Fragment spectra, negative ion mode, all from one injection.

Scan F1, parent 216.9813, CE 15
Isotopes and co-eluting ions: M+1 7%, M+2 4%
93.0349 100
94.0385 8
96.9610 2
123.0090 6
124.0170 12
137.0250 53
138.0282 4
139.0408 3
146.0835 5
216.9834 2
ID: Best ion formula, uncertain: C7H5O6S-. It comes off at 1.9 min.
Possible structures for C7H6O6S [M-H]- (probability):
  4-Hydroxybenzoic acid sulfate, O=C(O)c1ccc(OS(=O)(=O)O)cc1 (0.11)
  3-Hydroxybenzoic acid sulfate, O=C(O)c1cccc(OS(=O)(=O)O)c1 (0.10)
  something else (0.79)
Annotated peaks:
  93.0349 C6H5O-
  137.0250 C7H5O3- (loss of SO3)
  216.9834 C7H5O6S- precursor

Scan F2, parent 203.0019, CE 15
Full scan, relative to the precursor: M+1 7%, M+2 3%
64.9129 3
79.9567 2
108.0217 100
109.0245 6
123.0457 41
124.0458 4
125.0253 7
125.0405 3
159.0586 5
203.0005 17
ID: Likely formula C7H8O5S ([M-H]-, ion C7H7O5S-). It comes off at 2.3 min.
Possible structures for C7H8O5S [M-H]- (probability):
  2-Methoxyphenol sulfate, COc1ccccc1OS(=O)(=O)O (0.12)
  3-Methoxyphenol sulfate, COc1cccc(OS(=O)(=O)O)c1 (0.03)
  something else (0.85)
Annotated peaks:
  123.0457 C7H7O2- (loss of SO3)
  125.0253 C6H5O3- (loss of CH2O2S)
  203.0005 C7H7O5S- precursor

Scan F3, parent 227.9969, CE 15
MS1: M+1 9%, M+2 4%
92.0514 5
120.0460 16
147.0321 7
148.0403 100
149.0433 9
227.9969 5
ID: Likely formula C8H7NO5S ([M-H]-, ion C8H6NO5S-). It comes off at 1.2 min.
Possible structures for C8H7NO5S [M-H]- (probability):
  (2-oxo-1,3-dihydroindol-5-yl) hydrogen sulfate, O=C1Cc2cc(OS(=O)(=O)O)ccc2N1 (0.22)
  (5-hydroxy-1H-indol-6-yl) hydrogen sulfate, O=S(=O)(O)Oc1cc2[nH]ccc2cc1O (0.07)
  O=C1Cc2ccc(OS(=O)(=O)O)cc2N1 (in silico) (0.04)
  something else (0.67)
Annotated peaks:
  92.0514 C6H6N-
  120.0460 C7H6NO-
  148.0403 C8H6NO2- (loss of SO3)
  227.9969 C8H6NO5S- precursor

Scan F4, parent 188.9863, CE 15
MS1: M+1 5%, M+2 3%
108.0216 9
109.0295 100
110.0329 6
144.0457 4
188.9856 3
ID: Likely formula C6H6O5S ([M-H]-, ion C6H5O5S-). It comes off at 2.1 min.
Possible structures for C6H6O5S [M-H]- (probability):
  Quinol sulfate, O=S(=O)(O)Oc1ccc(O)cc1 (0.19)
  Dobesilic acid, O=S(=O)(O)c1cc(O)ccc1O (0.09)
  resorcinol sulfate, O=S(=O)(O)Oc1cccc(O)c1 (0.06)
  something else (0.66)
Annotated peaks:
  109.0295 C6H5O2- (loss of SO3)
  188.9856 C6H5O5S- precursor

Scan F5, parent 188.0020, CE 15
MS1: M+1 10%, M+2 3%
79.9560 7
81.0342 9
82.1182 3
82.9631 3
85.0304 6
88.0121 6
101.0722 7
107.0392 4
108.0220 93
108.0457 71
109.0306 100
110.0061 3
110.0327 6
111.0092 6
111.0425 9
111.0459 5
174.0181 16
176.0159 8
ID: Likely formula C6H7NO4S ([M-H]-, ion C6H6NO4S-). It comes off at 1.4 min.
Possible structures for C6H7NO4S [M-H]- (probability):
  2-aminophenol-4-sulfonic acid, Nc1cc(S(=O)(=O)O)ccc1O (0.15)
  something else (0.85)
Annotated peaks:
  81.0342 C5H5O-
  85.0304 C4H5O2-
  108.0457 C6H6NO- (loss of SO3)
  109.0306 C6H5O2- (loss of HNO2S)
  111.0092 C5H3O3- (loss of CH3NOS)

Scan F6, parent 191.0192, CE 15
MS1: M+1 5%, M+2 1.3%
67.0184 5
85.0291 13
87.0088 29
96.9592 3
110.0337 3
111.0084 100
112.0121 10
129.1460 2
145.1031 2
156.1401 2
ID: [M-H]-, C6H8O7, O=C(O)CC(O)(CC(=O)O)C(=O)O, Citric acid [level 2] Isomers are not excluded. It comes off at 1.1 min.
Annotated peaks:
  85.0291 C4H5O2-
  87.0088 C3H3O3-
  111.0084 C5H3O3- (loss of CH4O4)

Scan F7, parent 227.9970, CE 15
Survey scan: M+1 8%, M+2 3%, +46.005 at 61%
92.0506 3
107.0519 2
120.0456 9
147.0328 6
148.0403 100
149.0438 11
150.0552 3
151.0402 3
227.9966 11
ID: Likely formula C8H7NO5S ([M-H]-, ion C8H6NO5S-). It comes off at 1.9 min.
Possible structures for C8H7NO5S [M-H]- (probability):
  (2-oxo-1,3-dihydroindol-5-yl) hydrogen sulfate, O=C1Cc2cc(OS(=O)(=O)O)ccc2N1 (0.22)
  (5-hydroxy-1H-indol-6-yl) hydrogen sulfate, O=S(=O)(O)Oc1cc2[nH]ccc2cc1O (0.07)
  O=C1Cc2ccc(OS(=O)(=O)O)cc2N1 (in silico) (0.04)
  something else (0.67)
Annotated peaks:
  120.0456 C7H6NO-
  148.0403 C8H6NO2- (loss of SO3)
  227.9966 C8H6NO5S- precursor

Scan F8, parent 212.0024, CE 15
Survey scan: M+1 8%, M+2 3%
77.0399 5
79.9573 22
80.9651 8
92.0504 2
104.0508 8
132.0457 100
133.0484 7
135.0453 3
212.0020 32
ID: [M-H]-, C8H7NO4S, O=S(=O)(O)Oc1c[nH]c2ccccc12, Indoxyl sulfate [level 2]. It comes off at 2.3 min.
Annotated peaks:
  77.0399 C6H5-
  80.9651 HO3S-
  104.0508 C7H6N-
  132.0457 C8H6NO- (loss of SO3)
  212.0020 C8H6NO4S- precursor

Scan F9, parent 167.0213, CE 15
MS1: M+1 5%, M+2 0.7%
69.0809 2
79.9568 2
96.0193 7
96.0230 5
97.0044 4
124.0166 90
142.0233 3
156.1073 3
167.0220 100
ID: Putatively Uric acid (C5H4N4O3, [M-H]-): O=c1[nH]c(=O)c2[nH]c(=O)[nH]c2[nH]1. It comes off at 0.9 min.
Annotated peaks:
  96.0193 C3H2N3O- (loss of C2HNO2)
  97.0044 C3HN2O2- (loss of C2H2N2O)
  124.0166 C4H2N3O2- (loss of HNCO)
  167.0220 C5H3N4O3- precursor

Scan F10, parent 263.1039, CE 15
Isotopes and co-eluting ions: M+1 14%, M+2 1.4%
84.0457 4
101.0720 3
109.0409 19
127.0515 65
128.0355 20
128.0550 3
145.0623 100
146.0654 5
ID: [M-H]-, C13H16N2O4, NC(=O)CCC(NC(=O)Cc1ccccc1)C(=O)O, Phenylacetylglutamine [level 2]. It comes off at 2.4 min.
Annotated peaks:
  84.0457 C4H6NO-
  101.0720 C4H9N2O-
  109.0409 C5H5N2O-
  127.0515 C5H7N2O2-
  128.0355 C5H6NO3-
  145.0623 C5H9N2O3-

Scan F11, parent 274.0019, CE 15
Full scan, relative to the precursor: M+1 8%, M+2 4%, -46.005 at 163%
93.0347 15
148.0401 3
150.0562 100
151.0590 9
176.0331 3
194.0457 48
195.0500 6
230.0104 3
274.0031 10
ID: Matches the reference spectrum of 4-Hydroxyhippuric acid sulfate. Formula C9H9NO7S, ion [M-H]-, structure O=C(O)CNC(=O)c1cccc(OS(=O)(=O)O)c1. It comes off at 1.9 min.
Annotated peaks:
  93.0347 C6H5O-
  148.0401 C8H6NO2-
  150.0562 C8H8NO2-
  194.0457 C9H8NO4- (loss of SO3)
  274.0031 C9H8NO7S- precursor

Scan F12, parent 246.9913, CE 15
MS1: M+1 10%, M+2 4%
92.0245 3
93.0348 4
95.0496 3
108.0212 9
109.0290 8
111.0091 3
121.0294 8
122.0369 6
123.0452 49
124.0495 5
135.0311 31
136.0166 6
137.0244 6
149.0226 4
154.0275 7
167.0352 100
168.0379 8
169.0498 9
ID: Likely formula C8H8O7S ([M-H]-, ion C8H7O7S-). Likely class: Organic sulfuric acids and derivatives. It comes off at 1.9 min.
Possible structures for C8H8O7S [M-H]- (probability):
  2-[4-hydroxy-3-(sulfooxy)phenyl]acetic acid, O=C(O)Cc1ccc(O)c(OS(=O)(=O)O)c1 (0.18)
  something else (0.82)
Annotated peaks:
  93.0348 C6H5O-
  109.0290 C6H5O2-
  121.0294 C7H5O2-
  123.0452 C7H7O2-
  137.0244 C7H5O3-
  167.0352 C8H7O4- (loss of SO3)

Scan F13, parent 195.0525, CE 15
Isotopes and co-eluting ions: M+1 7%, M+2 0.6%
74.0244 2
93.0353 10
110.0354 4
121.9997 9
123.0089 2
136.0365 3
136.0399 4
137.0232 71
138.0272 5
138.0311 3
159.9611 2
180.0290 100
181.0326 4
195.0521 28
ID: Likely formula C7H8N4O3 ([M-H]-, ion C7H7N4O3-). It comes off at 2.0 min.
Possible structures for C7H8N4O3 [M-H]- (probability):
  1,7-dimethyluric acid, Cn1c(=O)[nH]c2[nH]c(=O)n(C)c2c1=O (0.39)
  6,8-dihydroxy-3,7-dimethylpurin-2-one, Cn1c(=O)[nH]c(=O)c2c1[nH]c(=O)n2C (0.07)
  3-hydroxy-1,8-dimethyl-7H-purine-2,6-dione, Cc1nc2c([nH]1)c(=O)n(C)c(=O)n2O (0.05)
  1,9-dimethyluric acid, Cn1c(=O)[nH]c2c([nH]c(=O)n2C)c1=O (0.03)
  something else (0.46)
Annotated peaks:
  121.9997 C4N3O2- (loss of C3H7NO)
  195.0521 C7H7N4O3- precursor

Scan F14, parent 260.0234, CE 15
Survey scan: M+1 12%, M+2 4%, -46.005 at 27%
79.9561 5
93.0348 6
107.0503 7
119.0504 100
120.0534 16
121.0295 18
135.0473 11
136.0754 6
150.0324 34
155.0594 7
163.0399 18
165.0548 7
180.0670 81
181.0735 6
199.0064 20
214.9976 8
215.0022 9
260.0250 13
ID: Composition C9H10NO6S-; not identified further. It comes off at 0.9 min.
Annotated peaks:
  93.0348 C6H5O-
  107.0503 C7H7O-
  119.0504 C8H7O-
  121.0295 C7H5O2-
  163.0399 C9H7O3- (loss of H3NO3S)
  165.0548 C9H9O3- (loss of HNO3S)
  180.0670 C9H10NO3- (loss of SO3)
  199.0064 C8H7O4S- (loss of CH3NO2)
  215.0022 C8H7O5S- (loss of CH3NO)
  260.0250 C9H10NO6S- precursor

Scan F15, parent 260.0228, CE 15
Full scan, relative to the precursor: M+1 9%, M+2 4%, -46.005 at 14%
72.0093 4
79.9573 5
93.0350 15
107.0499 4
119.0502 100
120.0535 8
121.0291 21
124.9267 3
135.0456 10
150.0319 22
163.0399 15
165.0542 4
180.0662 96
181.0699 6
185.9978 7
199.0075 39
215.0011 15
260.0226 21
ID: Composition C9H10NO6S-; not identified further. It comes off at 1.3 min.
Annotated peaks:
  93.0350 C6H5O-
  107.0499 C7H7O-
  119.0502 C8H7O-
  121.0291 C7H5O2-
  135.0456 C8H7O2-
  163.0399 C9H7O3- (loss of H3NO3S)
  180.0662 C9H10NO3- (loss of SO3)
  199.0075 C8H7O4S- (loss of CH3NO2)
  215.0011 C8H7O5S- (loss of CH3NO)
  260.0226 C9H10NO6S- precursor

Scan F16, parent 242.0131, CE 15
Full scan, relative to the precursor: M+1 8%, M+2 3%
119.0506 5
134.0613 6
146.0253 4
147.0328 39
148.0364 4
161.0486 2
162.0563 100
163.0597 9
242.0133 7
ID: Likely formula C9H9NO5S ([M-H]-, ion C9H8NO5S-). It comes off at 2.0 min.
Possible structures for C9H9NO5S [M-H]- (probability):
  CC1C(=O)Nc2ccc(OS(=O)(=O)O)cc21 (in silico) (0.13)
  1-methyl-5,6-dioxo-2,3-dihydroindole-2-sulfonic acid, CN1C2=CC(=O)C(=O)C=C2CC1S(=O)(=O)O (0.07)
  something else (0.80)
Annotated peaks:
  119.0506 C8H7O-
  134.0613 C8H8NO-
  162.0563 C9H8NO2- (loss of SO3)
  242.0133 C9H8NO5S- precursor

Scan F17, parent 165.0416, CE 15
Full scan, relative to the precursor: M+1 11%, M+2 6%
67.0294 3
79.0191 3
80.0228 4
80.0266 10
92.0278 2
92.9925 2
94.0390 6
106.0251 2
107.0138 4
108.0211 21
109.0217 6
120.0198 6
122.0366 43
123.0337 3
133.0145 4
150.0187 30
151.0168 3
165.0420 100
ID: Composition C6H5N4O2-; not identified further. It comes off at 1.8 min.
Annotated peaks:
  67.0294 C3H3N2- (loss of C3H2N2O2)
  108.0211 C4H2N3O- (loss of C2H3NO)
  122.0366 C5H4N3O- (loss of HNCO)
  165.0420 C6H5N4O2- precursor

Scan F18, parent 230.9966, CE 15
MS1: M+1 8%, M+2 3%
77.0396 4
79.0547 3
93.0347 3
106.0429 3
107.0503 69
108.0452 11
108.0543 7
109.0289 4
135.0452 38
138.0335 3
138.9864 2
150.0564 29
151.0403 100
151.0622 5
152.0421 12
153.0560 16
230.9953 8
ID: Likely formula C8H8O6S ([M-H]-, ion C8H7O6S-). It comes off at 2.1 min.
Annotated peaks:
  77.0396 C6H5-
  107.0503 C7H7O-
  109.0289 C6H5O2-
  135.0452 C8H7O2- (loss of O4S)
  151.0403 C8H7O3- (loss of SO3)
  230.9953 C8H7O6S- precursor

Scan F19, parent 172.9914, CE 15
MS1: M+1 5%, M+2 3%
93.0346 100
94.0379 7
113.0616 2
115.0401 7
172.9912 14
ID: Best structure, with high confidence: Phenylsulfate, O=S(=O)(O)Oc1ccccc1 (C6H6O4S, [M-H]-). Likely class: Organic sulfuric acids and derivatives. It comes off at 2.3 min.
Possible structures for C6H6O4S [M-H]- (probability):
  Phenylsulfate, O=S(=O)(O)Oc1ccccc1 (0.93)
  something else (0.07)
Annotated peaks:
  93.0346 C6H5O- (loss of SO3)
  172.9912 C6H5O4S- precursor

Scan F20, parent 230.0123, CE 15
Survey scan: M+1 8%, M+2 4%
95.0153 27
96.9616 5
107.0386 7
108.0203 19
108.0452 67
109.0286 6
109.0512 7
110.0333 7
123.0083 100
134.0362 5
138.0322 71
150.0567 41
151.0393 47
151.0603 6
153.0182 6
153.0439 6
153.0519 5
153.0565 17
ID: Likely formula C8H9NO5S ([M-H]-, ion C8H8NO5S-). It comes off at 2.2 min.
Possible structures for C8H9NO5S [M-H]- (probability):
  Paracetamol sulfate, CC(=O)Nc1ccc(OS(=O)(=O)O)cc1 (0.10)
  (3-acetyl-2-aminophenyl) hydrogen sulfate, CC(=O)c1cccc(OS(=O)(=O)O)c1N (0.08)
  something else (0.82)
Annotated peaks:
  95.0153 C5H3O2-
  96.9616 HO4S-
  108.0452 C6H6NO-
  109.0286 C6H5O2-
  150.0567 C8H8NO2- (loss of SO3)
  151.0393 C8H7O3- (loss of HNO2S)
  153.0182 C7H5O4- (loss of CH3NOS)

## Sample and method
MS platform: Waters SYNAPT G2-S
